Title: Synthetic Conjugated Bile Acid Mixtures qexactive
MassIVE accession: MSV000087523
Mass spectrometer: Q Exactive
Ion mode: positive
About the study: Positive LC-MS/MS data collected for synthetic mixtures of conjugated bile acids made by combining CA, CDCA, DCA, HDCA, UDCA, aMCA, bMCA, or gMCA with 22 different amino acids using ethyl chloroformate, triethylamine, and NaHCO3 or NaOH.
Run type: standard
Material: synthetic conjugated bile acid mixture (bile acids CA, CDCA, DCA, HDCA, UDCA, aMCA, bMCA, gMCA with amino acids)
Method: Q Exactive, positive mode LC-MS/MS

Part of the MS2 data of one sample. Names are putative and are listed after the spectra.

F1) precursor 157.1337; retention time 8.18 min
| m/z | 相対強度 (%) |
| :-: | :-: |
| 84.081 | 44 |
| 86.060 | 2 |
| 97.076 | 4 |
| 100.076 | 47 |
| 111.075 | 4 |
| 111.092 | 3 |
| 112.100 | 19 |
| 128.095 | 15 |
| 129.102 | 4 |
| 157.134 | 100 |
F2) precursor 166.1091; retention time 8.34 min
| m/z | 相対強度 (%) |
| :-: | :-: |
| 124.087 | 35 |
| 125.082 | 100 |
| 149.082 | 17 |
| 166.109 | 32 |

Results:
F1 (157.1337): Ion formula C8H17N2O+; adduct and structure open.
Fragment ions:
- 84.081 C5H10N+ (loss of C3H7NO)
- 86.060 C4H8NO+ (loss of C4H9N)
- 97.076 C5H9N2+ (loss of C3H8O)
- 100.076 C5H10NO+ (loss of C3H7N)
- 111.092 C6H11N2+ (loss of C2H6O)
- 129.102 C6H13N2O+ (loss of C2H4)
- 157.134 C8H17N2O+ (precursor)
Possible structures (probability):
- 2-[4-(2-hydroxyethyl)piperazin-1-yl]ethanol, OCCN1CCN(CCO)CC1 as [M+H-H2O]+, p=30%
- 2-(4-aza-1-azoniabicyclo[2.2.2]octan-1-yl)ethanol, OCC[N+]12CCN(CC1)CC2 as [M]+, p=6%
- none of these, p=64%
F2 (166.1091): Ion formula C7H12N5+; adduct and structure open. (p = 1.00).
Fragment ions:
- 124.087 C6H10N3+ (loss of CH2N2)
- 125.082 C5H9N4+ (loss of C2H3N)
- 149.082 C7H9N4+ (loss of NH3)
- 166.109 C7H12N5+ (precursor)
